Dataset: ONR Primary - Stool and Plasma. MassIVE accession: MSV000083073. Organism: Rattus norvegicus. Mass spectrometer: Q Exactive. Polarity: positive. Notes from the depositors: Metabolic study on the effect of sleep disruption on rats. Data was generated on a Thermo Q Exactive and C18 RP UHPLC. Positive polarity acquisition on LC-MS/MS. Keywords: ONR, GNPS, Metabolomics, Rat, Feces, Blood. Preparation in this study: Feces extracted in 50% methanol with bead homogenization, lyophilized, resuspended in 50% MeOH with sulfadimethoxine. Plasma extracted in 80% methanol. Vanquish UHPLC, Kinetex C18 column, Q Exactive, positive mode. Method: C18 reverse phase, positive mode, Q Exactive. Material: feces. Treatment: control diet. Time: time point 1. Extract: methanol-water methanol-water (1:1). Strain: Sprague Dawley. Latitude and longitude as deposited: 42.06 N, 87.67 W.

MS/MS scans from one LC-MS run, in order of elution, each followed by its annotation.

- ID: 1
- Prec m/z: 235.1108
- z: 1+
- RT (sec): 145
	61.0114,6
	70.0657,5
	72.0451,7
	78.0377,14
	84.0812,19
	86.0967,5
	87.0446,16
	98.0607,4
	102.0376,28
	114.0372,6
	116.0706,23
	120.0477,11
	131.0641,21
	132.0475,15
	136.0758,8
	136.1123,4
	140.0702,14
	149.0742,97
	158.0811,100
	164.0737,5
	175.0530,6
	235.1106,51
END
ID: Ion C9H19N2O3S+, likely [M+H]+ of C9H18N2O3S; structure open.
Ranked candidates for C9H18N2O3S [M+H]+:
  CC(O)CC(=O)NCCC(=O)NCCS (in silico): 0.13
  not listed: 0.87

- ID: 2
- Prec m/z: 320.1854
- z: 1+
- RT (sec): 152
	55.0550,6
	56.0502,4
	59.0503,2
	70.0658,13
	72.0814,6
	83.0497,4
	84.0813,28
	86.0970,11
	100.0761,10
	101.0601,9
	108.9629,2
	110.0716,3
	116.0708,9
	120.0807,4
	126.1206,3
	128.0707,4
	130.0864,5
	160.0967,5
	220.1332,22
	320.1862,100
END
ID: The ion is C18H26NO4+.

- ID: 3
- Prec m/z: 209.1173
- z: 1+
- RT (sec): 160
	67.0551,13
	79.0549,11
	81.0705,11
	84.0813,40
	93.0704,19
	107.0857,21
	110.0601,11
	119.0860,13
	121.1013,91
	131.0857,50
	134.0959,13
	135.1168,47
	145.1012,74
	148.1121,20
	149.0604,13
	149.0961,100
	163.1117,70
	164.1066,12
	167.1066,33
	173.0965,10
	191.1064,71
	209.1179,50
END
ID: [M+H]+ of 2-Methyl-3-methoxy-4-phenylbutyric acid (C12H16O3); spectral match. COC(Cc1ccccc1)C(C)C(=O)O

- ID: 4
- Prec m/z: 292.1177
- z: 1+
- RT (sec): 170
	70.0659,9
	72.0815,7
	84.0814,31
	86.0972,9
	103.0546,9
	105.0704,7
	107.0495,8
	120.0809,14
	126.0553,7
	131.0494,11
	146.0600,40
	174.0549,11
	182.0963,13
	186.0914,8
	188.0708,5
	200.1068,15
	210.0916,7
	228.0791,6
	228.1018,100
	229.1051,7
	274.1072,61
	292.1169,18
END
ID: The ion is C15H18NO5+.
Ranked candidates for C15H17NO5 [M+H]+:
  O=C(O)CC=CCC(=O)NC(Cc1ccccc1)C(=O)O (in silico): 0.14
  not listed: 0.86

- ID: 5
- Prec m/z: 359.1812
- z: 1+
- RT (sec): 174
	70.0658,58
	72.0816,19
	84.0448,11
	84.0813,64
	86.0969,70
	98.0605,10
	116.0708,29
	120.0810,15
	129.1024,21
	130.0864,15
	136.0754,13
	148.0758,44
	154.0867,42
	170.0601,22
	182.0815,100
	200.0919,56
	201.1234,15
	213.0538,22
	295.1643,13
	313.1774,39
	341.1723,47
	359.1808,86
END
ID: Ion C16H27N2O7+, likely [M+H]+ of C16H26N2O7; structure open. Class: Carboxylic acids and derivatives.

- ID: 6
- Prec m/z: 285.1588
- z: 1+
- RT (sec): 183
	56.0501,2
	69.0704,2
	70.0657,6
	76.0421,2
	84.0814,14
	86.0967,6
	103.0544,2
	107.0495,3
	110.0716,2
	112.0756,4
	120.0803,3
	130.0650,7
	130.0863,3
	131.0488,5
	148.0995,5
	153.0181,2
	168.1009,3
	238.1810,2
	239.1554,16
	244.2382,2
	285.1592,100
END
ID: The ion is C17H21N2O2+.
Ranked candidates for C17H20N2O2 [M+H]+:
  3-phenyl-2-(3-pyridin-3-ylpropylamino)propanoic acid, O=C(O)C(Cc1ccccc1)NCCCc1cccnc1: 0.24
  not listed: 0.76

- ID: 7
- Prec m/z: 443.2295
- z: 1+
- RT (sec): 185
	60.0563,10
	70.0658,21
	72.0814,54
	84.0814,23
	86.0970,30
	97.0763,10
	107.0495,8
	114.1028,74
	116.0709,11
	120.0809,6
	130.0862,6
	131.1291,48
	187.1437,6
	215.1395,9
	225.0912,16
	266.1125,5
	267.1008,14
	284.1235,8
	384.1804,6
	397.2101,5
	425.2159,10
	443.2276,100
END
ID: Ion C23H31N4O5+, likely [M+H]+ of C23H30N4O5; structure open.

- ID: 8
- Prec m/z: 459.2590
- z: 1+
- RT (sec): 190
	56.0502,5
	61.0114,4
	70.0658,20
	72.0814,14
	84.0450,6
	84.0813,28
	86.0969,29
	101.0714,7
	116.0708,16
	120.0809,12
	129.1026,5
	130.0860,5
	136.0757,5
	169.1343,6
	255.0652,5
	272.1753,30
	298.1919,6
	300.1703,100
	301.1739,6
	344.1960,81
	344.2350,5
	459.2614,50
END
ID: The ion is C24H35N4O5+. This ion alone may not settle the call.

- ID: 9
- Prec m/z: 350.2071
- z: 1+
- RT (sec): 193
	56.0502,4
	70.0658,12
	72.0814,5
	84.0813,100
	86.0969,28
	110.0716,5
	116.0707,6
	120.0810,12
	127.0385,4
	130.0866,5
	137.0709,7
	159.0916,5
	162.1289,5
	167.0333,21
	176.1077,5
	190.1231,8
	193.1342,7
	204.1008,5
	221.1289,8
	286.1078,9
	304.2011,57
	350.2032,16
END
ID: The ion is C18H28N3O4+.

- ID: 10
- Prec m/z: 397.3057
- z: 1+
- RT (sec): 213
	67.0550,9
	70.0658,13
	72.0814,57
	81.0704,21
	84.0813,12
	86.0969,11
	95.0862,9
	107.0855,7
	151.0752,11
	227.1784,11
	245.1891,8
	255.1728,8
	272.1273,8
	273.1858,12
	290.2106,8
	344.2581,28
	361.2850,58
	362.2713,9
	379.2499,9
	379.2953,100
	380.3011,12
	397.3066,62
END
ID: Ion C22H41N2O4+, likely [M+H]+ of C22H40N2O4; structure open.

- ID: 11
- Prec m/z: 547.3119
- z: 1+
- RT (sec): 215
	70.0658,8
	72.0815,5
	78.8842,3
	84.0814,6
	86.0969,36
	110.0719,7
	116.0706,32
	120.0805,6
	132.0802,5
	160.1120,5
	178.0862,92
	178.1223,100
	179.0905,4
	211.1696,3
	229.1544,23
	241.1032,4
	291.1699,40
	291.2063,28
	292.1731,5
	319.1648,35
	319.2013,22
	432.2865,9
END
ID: Ion C28H43N4O7+, likely [M+H]+ of C28H42N4O7; structure open.

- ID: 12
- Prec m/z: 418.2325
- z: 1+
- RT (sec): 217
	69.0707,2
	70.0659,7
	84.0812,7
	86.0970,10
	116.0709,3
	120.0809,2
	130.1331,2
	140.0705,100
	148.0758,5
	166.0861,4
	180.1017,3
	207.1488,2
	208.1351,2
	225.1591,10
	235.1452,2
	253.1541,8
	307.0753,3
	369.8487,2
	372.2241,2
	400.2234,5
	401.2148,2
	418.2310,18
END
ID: Ion C22H32N3O5+, likely [M+H]+ of C22H31N3O5; structure open.
Ranked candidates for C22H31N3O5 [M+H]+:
  CCC(C)C(NC(=O)C1CCCN1C(C)=O)C(=O)NC(Cc1ccccc1)C(=O)O (in silico): 0.10
  CC(=O)N1CCCC1C(=O)NC(CC(C)C)C(=O)NC(Cc1ccccc1)C(=O)O (in silico): 0.04
  CC(=O)N1CCCC1C(=O)NC(Cc1ccccc1)C(=O)NC(CC(C)C)C(=O)O: 0.03
  not listed: 0.83

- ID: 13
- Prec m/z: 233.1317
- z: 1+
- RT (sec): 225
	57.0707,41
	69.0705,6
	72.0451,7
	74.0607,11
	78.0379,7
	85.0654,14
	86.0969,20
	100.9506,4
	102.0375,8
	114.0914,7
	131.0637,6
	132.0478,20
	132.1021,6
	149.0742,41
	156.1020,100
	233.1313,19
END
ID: Ion C10H21N2O2S+, likely [M+H]+ of C10H20N2O2S; structure open. Class: Carboxylic acids and derivatives.
Ranked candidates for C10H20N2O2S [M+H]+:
  CCC(C)C(=O)NCCC(=O)NCCS (in silico): 0.15
  not listed: 0.85

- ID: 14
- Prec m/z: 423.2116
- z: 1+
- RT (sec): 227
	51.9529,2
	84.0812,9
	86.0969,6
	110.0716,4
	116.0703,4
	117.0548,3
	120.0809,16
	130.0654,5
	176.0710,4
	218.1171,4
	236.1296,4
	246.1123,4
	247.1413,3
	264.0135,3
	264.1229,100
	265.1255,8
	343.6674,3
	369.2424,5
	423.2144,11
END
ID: Ion C21H31N2O7+, likely [M+H]+ of C21H30N2O7; structure open. Class: Carboxylic acids and derivatives.
Ranked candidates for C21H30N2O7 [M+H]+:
  CC(C)CC(NC(=O)C(Cc1ccccc1)NC(CCCC(=O)O)C(=O)O)C(=O)O (in silico): 0.10
  CCC(C)C(NC(=O)C(Cc1ccccc1)NC(CCCC(=O)O)C(=O)O)C(=O)O (in silico): 0.04
  not listed: 0.86

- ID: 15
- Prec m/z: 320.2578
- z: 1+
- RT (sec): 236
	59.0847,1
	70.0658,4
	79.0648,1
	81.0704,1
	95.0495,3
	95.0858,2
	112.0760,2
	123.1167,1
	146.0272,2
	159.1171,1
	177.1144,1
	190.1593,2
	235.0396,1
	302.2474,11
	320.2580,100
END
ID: Ion C20H34NO2+, likely [M+H]+ of C20H33NO2; structure open.
Ranked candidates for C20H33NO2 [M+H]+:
  CC1CCC2C(C)(C)CCCC2(C)C1(O)CCC1=CC(=O)NC1: 0.07
  CC1CCC2C(C)(C)CCCC2(C)C1(O)CCC1=CCNC1=O: 0.05
  not listed: 0.88

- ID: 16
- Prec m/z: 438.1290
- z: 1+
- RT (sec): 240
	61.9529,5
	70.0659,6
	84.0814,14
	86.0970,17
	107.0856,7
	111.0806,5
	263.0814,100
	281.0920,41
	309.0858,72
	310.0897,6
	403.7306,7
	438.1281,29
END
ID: Ion C22H20N3O7+, likely [M+H]+ of C22H19N3O7; structure open. Class: Carboxylic acids and derivatives.
Ranked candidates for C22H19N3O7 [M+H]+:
  O=C(O)CCC(NC(=O)c1cc2c([nH]c3ccccc32)c(-c2ccc(CO)o2)n1)C(=O)O (in silico): 0.21
  not listed: 0.79

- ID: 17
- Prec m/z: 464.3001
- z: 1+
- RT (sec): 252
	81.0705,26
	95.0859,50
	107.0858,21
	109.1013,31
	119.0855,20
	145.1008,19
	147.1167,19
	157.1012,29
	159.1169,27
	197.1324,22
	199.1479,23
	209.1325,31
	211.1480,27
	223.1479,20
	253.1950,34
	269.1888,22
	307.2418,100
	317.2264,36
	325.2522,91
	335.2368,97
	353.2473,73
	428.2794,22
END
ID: Ion C26H42NO6+, likely [M+H]+ of C26H41NO6; structure open. Class: Steroids and steroid derivatives.
Ranked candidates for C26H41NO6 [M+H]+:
  CC(=CCC(=O)NCC(=O)O)C1CCC2C3C(O)C(O)C4CC(O)CCC4(C)C3CCC12C (in silico): 0.11
  not listed: 0.89

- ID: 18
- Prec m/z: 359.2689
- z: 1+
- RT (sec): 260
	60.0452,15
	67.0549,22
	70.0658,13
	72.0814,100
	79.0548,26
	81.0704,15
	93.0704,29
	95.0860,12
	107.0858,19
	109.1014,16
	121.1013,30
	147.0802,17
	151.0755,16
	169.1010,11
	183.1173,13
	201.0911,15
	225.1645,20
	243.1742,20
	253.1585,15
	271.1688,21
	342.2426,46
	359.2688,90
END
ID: Ion formula probably C22H35N2O2+.

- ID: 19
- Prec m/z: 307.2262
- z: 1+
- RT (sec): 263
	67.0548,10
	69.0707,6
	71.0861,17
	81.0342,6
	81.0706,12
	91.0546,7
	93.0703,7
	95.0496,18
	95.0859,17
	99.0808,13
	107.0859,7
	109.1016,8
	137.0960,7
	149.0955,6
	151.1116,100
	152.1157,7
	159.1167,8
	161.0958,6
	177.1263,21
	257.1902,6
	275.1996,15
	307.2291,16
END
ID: The ion is C19H31O3+.
Ranked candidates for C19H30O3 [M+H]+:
  methyl 9-(5-pentylfuran-2-yl)non-8-enoate, CCCCCc1ccc(C=CCCCCCCC(=O)OC)o1: 0.08
  CCC=CCC1C(=O)C=CC1CCCCCCCC(=O)OC: 0.04
  not listed: 0.88

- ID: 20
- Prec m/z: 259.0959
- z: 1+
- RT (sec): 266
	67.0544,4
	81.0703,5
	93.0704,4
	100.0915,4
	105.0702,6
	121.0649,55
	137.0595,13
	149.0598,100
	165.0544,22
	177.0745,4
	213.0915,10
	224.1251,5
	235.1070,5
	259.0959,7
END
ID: The ion is C15H15O4+. Class: Stilbenes.

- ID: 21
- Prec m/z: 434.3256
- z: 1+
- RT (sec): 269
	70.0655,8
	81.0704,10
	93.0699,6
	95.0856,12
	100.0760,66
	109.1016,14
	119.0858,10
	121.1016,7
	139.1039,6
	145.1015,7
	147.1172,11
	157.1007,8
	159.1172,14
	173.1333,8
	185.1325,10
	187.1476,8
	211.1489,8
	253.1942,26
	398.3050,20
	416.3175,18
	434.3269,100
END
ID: The ion is C26H44NO4+. Class: Steroids and steroid derivatives.
Ranked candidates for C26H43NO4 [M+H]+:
  CC(C=CC(=O)N(C)C)C1CCC2C3C(O)C(O)C4CC(O)CCC4(C)C3CCC12C (in silico): 0.14
  not listed: 0.86

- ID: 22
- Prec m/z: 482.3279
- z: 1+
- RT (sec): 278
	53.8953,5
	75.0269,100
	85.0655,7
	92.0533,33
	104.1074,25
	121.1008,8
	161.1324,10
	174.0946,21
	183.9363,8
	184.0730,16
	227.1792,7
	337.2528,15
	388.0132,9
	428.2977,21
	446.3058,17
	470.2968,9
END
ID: Ion C27H48NO4S+, likely [M+H]+ of C27H47NO4S; structure open. Class: Steroids and steroid derivatives.
Ranked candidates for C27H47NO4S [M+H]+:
  CSCCNC(=O)CCC(C)C1CCC2C3C(O)C(O)C4CC(O)CCC4(C)C3CCC12C: 0.38
  CSCCNC(=O)CCC(C)C1CCC2C3C(O)CC4CC(O)CCC4(C)C3CC(O)C12C: 0.30
  not listed: 0.32

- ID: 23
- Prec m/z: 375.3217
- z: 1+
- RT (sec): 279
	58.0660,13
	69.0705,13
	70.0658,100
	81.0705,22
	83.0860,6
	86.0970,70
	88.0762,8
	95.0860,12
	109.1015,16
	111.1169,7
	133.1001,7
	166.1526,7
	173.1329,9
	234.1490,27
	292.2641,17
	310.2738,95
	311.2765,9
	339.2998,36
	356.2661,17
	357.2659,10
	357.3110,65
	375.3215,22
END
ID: The ion is C20H43N2O4+.

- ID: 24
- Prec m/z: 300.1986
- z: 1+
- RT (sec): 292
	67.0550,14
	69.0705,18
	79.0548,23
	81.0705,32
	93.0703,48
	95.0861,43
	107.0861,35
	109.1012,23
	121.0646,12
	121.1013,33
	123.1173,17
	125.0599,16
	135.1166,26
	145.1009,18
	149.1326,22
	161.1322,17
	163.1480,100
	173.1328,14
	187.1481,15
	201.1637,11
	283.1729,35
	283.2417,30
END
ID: The ion is C16H30NO2S+.

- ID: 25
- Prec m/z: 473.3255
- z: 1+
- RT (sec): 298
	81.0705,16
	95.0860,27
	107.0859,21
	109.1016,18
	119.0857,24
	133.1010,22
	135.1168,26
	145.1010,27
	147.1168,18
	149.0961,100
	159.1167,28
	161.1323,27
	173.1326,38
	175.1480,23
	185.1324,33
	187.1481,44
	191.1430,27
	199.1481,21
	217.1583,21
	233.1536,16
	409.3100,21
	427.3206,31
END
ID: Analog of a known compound (C=C(C)C1CCC2(C(=O)O)CCC3(C)C(CCC4C5(C)CCC(=O)C(C)(C)C5C(O)CC43C)C12); mass difference +1.9793, +O -CH2. (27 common, 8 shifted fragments) Ion C29H45O5+, neutral C29H44O5. The scaffold is a hypothesis.
